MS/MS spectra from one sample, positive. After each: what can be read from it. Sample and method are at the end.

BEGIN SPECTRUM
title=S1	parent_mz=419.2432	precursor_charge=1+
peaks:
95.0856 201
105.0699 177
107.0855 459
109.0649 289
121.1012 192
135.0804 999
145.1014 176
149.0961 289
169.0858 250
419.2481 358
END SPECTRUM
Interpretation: Ion formula C24H35O6+; adduct and structure open. It comes off at 10.0 min.
Assigned peaks: m/z 95.0856 C7H11+ | m/z 105.0699 C8H9+ | m/z 107.0855 C8H11+ | m/z 109.0649 C7H9O+ | m/z 121.1012 C9H13+ | m/z 149.0961 C10H13O+ | m/z 169.0858 C9H13O3+

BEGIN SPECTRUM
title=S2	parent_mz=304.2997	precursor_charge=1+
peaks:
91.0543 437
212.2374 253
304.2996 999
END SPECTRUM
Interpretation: Benzododecinium, CCCCCCCCCCCC[N+](C)(C)Cc1ccccc1 or a close isomer (C21H38N, [M]+). Class: Benzene and substituted derivatives. It comes off at 10.1 min.
Assigned peaks: m/z 91.0543 C7H7+ | m/z 212.2374 C14H30N+ (loss of C7H8) | m/z 304.2996 C21H38N+ (precursor)
Possible structures for C21H38N [M]+ (probability): Benzododecinium, CCCCCCCCCCCC[N+](C)(C)Cc1ccccc1 (97%) | other (3%)

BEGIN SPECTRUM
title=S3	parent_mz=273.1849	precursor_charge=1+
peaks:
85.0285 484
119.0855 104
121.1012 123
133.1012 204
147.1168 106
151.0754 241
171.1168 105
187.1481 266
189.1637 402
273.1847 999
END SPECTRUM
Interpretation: Ion formula C18H25O2+; adduct and structure open. It comes off at 10.1 min.
Assigned peaks: m/z 85.0285 C4H5O2+ | m/z 119.0855 C9H11+ | m/z 121.1012 C9H13+ | m/z 147.1168 C11H15+ | m/z 151.0754 C9H11O2+ | m/z 171.1168 C13H15+ | m/z 187.1481 C14H19+ (loss of C4H6O2) | m/z 189.1637 C14H21+ (loss of C4H4O2) | m/z 273.1847 C18H25O2+ (precursor)

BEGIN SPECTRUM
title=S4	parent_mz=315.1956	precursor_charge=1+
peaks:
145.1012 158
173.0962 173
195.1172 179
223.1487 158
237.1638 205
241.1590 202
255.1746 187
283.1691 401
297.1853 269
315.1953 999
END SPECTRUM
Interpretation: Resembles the [M+H-2H2O]+ spectrum of 7-hydroxy-10-(hydroxymethyl)-4,8,11,15-tetramethylbicyclo[11.2.0]pentadeca-4,8,14-trien-6-one (CC1=CC(=O)C(O)C(C)=CC(CO)C(C)CC2C=C(C)C2CC1, m/z 283.2056); the precursor differs by +O2. 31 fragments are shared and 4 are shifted. That gives C20H27O3+. The scaffold is a hypothesis. It comes off at 10.2 min.
Assigned peaks: m/z 195.1172 C15H15+ | m/z 223.1487 C17H19+ (loss of C3H8O3) | m/z 237.1638 C18H21+ (loss of C2H6O3) | m/z 241.1590 C17H21O+ (loss of C3H6O2) | m/z 297.1853 C20H25O2+ (loss of H2O) | m/z 315.1953 C20H27O3+ (precursor)

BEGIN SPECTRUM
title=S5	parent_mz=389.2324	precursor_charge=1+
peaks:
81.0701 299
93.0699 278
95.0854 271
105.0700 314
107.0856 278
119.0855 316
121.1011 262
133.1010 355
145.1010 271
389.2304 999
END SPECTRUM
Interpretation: Ion formula C23H33O5+; adduct and structure open. It comes off at 10.2 min.
Assigned peaks: m/z 81.0701 C6H9+ | m/z 93.0699 C7H9+ | m/z 95.0854 C7H11+ | m/z 105.0700 C8H9+ | m/z 107.0856 C8H11+ | m/z 119.0855 C9H11+ | m/z 121.1011 C9H13+ | m/z 389.2304 C23H33O5+ (precursor)

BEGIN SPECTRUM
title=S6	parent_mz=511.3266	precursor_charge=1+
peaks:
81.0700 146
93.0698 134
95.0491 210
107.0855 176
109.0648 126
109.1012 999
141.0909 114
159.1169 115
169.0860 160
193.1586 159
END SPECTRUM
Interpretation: Ion C28H47O8+, likely [M+H]+ of C28H46O8; structure open. It comes off at 10.2 min.
Assigned peaks: m/z 81.0700 C6H9+ | m/z 93.0698 C7H9+ | m/z 95.0491 C6H7O+ | m/z 107.0855 C8H11+ | m/z 109.0648 C7H9O+ | m/z 109.1012 C8H13+ | m/z 141.0909 C8H13O2+ | m/z 159.1169 C12H15+ | m/z 169.0860 C9H13O3+ | m/z 193.1586 C13H21O+

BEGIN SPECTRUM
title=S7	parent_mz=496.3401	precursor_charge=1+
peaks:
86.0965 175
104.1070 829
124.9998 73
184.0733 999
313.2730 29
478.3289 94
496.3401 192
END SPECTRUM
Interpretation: LPC 16:0, C24H50NO7P, [M+H]+; lysophosphatidylcholine by its class-specific fragments. It comes off at 10.2 min.
Assigned peaks: m/z 86.0965 C5H12N+ | m/z 104.1070 C5H14NO+ | m/z 124.9998 C2H6O4P+ | m/z 184.0733 C5H15NO4P+ | m/z 478.3289 C24H49NO6P+ (loss of H2O) | m/z 496.3401 C24H51NO7P+ (precursor)

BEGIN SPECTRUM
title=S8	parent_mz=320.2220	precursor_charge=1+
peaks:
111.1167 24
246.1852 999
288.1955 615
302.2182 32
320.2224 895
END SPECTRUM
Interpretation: Ion formula C19H30NO3+; adduct and structure open. It comes off at 10.2 min.
Assigned peaks: m/z 246.1852 C16H24NO+ (loss of C3H6O2) | m/z 288.1955 C18H26NO2+ (loss of CH4O) | m/z 320.2224 C19H30NO3+ (precursor)

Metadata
Source given for the study: environmental samples
Mass spectrometer: Q Exactive
Extract: solid phase extraction (PPL), methanol
Method: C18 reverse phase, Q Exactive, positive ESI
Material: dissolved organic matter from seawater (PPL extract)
Data set: Lab ETNP 2017 and 2018
